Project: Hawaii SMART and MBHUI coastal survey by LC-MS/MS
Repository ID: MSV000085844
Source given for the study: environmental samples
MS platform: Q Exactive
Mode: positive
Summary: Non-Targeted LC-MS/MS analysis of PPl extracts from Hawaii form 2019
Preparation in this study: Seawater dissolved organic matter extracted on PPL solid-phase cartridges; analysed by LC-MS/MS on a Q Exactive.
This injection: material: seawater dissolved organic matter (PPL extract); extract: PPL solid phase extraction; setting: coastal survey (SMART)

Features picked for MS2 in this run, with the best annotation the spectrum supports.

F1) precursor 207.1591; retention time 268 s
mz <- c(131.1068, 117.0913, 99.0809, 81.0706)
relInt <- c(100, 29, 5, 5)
ion <- c("C7H15O2+ (loss of C3H8O2)", "C6H13O2+ (loss of C4H10O2)", "C6H11O+ (loss of C4H12O3)", "C6H9+ (loss of C4H14O4)")
Annotation: Ion formula C10H23O4+; adduct and structure open. Confidence 1.00.

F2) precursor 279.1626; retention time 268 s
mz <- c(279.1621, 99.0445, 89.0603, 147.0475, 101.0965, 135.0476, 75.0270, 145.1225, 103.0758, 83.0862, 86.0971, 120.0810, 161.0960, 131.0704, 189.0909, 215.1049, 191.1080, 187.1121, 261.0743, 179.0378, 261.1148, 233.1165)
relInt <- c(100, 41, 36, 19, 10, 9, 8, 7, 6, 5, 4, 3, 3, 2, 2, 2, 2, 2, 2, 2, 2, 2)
ion <- c("C13H27O4S+ (precursor)", "C5H7O2+ (loss of C8H20O2S)", "C4H9O2+ (loss of C9H18O2S)", "C6H11O2S+ (loss of C7H16O2)", "C6H13O+ (loss of C7H14O3S)", "C5H11O2S+ (loss of C8H16O2)", "C3H7S+", "C8H17O2+ (loss of C5H10O2S)", "C5H11O2+ (loss of C8H16O2S)", "C6H11+ (loss of C7H16O4S)", NA, NA, "C11H13O+ (loss of C2H14O3S)", "C6H11O3+ (loss of C7H16OS)", NA, NA, NA, NA, NA, "C6H11O4S+ (loss of C7H16)", NA, NA)
Annotation: Formula only (level 4): C13H26O4S, [M+H]+.

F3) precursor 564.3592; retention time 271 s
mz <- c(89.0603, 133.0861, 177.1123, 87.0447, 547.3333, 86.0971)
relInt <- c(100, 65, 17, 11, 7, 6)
ion <- c("C4H9O2+", "C6H13O3+", "C8H17O4+", "C4H7O2+", "C24H51O13+ (loss of NH3)", NA)
Annotation: Ion formula C24H54NO13+; adduct and structure open. Confidence 1.00.

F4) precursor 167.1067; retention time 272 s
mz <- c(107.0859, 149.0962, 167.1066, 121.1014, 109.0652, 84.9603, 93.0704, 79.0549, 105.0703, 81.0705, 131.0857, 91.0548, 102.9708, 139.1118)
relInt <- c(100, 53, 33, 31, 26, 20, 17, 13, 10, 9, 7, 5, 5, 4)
ion <- c("C8H11+ (loss of C2H4O2)", "C10H13O+ (loss of H2O)", "C10H15O2+ (precursor)", "C9H13+ (loss of CH2O2)", "C7H9O+ (loss of C3H6O)", NA, "C7H9+ (loss of C3H6O2)", "C6H7+ (loss of C4H8O2)", "C8H9+ (loss of C2H6O2)", "C6H9+ (loss of C4H6O2)", "C10H11+ (loss of 2 H2O)", "C7H7+ (loss of C3H8O2)", NA, "C9H15O+ (loss of CO)")
Annotation: Ion formula C10H15O2+; adduct and structure open. Confidence 1.00.

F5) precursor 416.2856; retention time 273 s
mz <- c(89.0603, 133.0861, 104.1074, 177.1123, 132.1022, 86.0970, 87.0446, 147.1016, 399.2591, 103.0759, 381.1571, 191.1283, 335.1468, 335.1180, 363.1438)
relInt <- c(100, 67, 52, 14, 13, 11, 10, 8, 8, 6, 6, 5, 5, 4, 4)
ion <- c("C4H9O2+", "C6H13O3+", NA, "C8H17O4+", NA, NA, "C4H7O2+", "C7H15O3+", "C18H39O9+ (loss of NH3)", "C5H11O2+", NA, "C9H19O4+", NA, NA, NA)
Annotation: Ion formula C18H42NO9+; adduct and structure open. Likely class: Organooxygen compounds. Confidence 1.00.

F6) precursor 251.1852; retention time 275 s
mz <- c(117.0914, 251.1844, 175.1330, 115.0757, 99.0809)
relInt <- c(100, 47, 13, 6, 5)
ion <- c("C6H13O2+ (loss of C6H14O3)", "C12H27O5+ (precursor)", "C9H19O3+ (loss of C3H8O2)", "C6H11O2+ (loss of C6H16O3)", "C6H11O+ (loss of C6H16O4)")
Annotation: C12H27O5+; most likely C12H26O5 as [M+H]+. No structure assigned. Confidence 1.00.
Candidates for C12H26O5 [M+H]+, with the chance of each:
CC(O)COCC(C)OC(C)COCC(C)O (0.29)
Tetrapropylene glycol, CC(O)COC(C)COC(C)COC(C)CO (0.18)
CC(O)COC(C)COCC(C)OCC(C)O (0.17)
1-[2-[2-(2-hydroxypropoxy)propoxy]propoxy]propan-2-ol, CC(O)COCC(C)OCC(C)OCC(C)O (0.09)
3-[3-[3-(3-hydroxypropoxy)propoxy]propoxy]propan-1-ol, OCCCOCCCOCCCOCCCO (0.09)
other (0.18)

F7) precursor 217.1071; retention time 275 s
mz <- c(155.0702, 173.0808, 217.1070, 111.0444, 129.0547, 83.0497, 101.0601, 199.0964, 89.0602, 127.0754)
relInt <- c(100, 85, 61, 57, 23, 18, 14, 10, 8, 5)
ion <- c("C8H11O3+ (loss of C2H6O2)", "C8H13O4+ (loss of C2H4O)", "C10H17O5+ (precursor)", "C6H7O2+ (loss of C4H10O3)", "C6H9O3+ (loss of C4H8O2)", "C5H7O+ (loss of C5H10O4)", "C5H9O2+ (loss of C5H8O3)", "C10H15O4+ (loss of H2O)", "C4H9O2+ (loss of C6H8O3)", "C7H11O2+ (loss of C3H6O3)")
Annotation: Ion formula C10H17O5+; adduct and structure open. Confidence 0.99.

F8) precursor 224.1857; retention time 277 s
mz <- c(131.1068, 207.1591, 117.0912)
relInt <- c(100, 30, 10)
ion <- c("C7H15O2+ (loss of C3H11NO2)", "C10H23O4+ (loss of NH3)", "C6H13O2+ (loss of C4H13NO2)")
Annotation: C10H26NO4+; most likely C10H22O4 as [M+NH4]+. No structure assigned. Confidence 0.98.
Candidates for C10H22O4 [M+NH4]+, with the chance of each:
COCC(C)OCC(C)OCC(C)O (0.08)
3-[3-(3-methoxypropoxy)propoxy]propan-1-ol, COCCCOCCCOCCCO (0.07)
1-[1-(2-methoxypropoxy)propan-2-yloxy]propan-2-ol, COC(C)COCC(C)OCC(C)O (0.07)
1-[2-(2-methoxypropoxy)propoxy]propan-2-ol, COC(C)COC(C)COCC(C)O (0.03)
other (0.75)

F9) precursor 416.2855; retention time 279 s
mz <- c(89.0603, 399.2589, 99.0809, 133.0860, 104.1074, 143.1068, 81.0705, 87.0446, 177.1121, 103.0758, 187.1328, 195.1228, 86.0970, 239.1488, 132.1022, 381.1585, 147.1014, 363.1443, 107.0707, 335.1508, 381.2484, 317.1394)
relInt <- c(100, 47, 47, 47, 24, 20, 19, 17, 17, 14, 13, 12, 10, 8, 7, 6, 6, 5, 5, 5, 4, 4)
ion <- c("C4H9O2+", "C18H39O9+ (loss of NH3)", "C6H11O+", "C6H13O3+", NA, "C8H15O2+", "C6H9+", "C4H7O2+", "C8H17O4+", "C5H11O2+", "C10H19O3+", "C8H19O5+", NA, "C10H23O6+ (loss of C8H19NO3)", NA, NA, "C7H15O3+", NA, "C4H11O3+", NA, "C18H37O8+ (loss of H2O + NH3)", NA)
Annotation: Ion formula C18H42NO9+; adduct and structure open. Likely class: Organooxygen compounds. Confidence 1.00.

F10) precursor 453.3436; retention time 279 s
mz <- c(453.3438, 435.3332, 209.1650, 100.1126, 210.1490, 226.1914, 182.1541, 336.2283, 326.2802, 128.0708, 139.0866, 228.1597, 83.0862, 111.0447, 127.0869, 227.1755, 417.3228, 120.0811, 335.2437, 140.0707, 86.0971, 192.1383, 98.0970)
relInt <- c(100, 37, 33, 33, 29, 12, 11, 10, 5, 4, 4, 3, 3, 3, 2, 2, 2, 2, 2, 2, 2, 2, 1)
ion <- c("C24H45N4O4+ (precursor)", "C24H43N4O3+ (loss of H2O)", "C12H21N2O+", "C6H14N+", "C12H20NO2+", "C12H24N3O+", "C11H20NO+", "C18H30N3O3+ (loss of C6H15NO)", "C18H36N3O2+ (loss of C6H9NO2)", "C6H10NO2+", "C7H11N2O+", "C12H22NO3+", "C6H11+", "C6H7O2+", "C6H11N2O+", "C12H23N2O2+", "C24H41N4O2+ (loss of 2 H2O)", "C8H10N+", NA, "C7H10NO2+", "C5H12N+", "C12H18NO+", "C6H12N+")
Annotation: Ion formula C24H45N4O4+; adduct and structure open. Confidence 1.00.

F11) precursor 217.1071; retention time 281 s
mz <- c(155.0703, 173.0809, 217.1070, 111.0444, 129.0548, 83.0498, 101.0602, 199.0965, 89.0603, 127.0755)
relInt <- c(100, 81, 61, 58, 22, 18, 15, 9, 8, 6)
ion <- c("C8H11O3+ (loss of C2H6O2)", "C8H13O4+ (loss of C2H4O)", "C10H17O5+ (precursor)", "C6H7O2+ (loss of C4H10O3)", "C6H9O3+ (loss of C4H8O2)", "C5H7O+ (loss of C5H10O4)", "C5H9O2+ (loss of C5H8O3)", "C10H15O4+ (loss of H2O)", "C4H9O2+ (loss of C6H8O3)", "C7H11O2+ (loss of C3H6O3)")
Annotation: Ion formula C10H17O5+; adduct and structure open. Confidence 0.99.

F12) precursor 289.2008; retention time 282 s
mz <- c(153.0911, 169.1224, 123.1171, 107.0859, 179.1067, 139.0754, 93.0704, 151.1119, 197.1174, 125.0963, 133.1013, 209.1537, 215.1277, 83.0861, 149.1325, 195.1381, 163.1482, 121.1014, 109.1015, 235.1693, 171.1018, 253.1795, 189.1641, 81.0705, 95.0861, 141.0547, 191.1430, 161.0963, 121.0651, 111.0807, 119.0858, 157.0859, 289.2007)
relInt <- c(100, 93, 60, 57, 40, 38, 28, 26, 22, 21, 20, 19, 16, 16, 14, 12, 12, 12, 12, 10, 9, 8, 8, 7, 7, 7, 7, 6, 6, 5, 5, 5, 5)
ion <- c("C9H13O2+ (loss of C6H16O3)", "C10H17O2+ (loss of C5H12O3)", "C9H15+ (loss of C6H14O5)", "C8H11+ (loss of C7H18O5)", NA, "C8H11O2+ (loss of C7H18O3)", "C7H9+ (loss of C8H20O5)", "C10H15O+ (loss of C5H14O4)", NA, "C8H13O+ (loss of C7H16O4)", "C10H13+ (loss of C5H16O5)", "C13H21O2+ (loss of C2H8O3)", "C11H19O4+ (loss of C4H10O)", "C6H11+", "C11H17+ (loss of C4H12O5)", "C12H19O2+ (loss of C3H10O3)", "C12H19+ (loss of C3H10O5)", "C9H13+ (loss of C6H16O5)", "C8H13+ (loss of C7H16O5)", "C15H23O2+ (loss of 3 H2O)", "C9H15O3+ (loss of C6H14O2)", NA, "C14H21+ (loss of CH8O5)", "C6H9+", "C7H11+ (loss of C8H18O5)", "C7H9O3+ (loss of C8H20O2)", "C13H19O+ (loss of C2H10O4)", NA, "C8H9O+ (loss of C7H20O4)", "C7H11O+ (loss of C8H18O4)", "C9H11+ (loss of C6H18O5)", "C8H13O3+ (loss of C7H16O2)", "C15H29O5+ (precursor)")
Annotation: C15H29O5+; most likely C15H28O5 as [M+H]+. No structure assigned. Confidence 0.92.
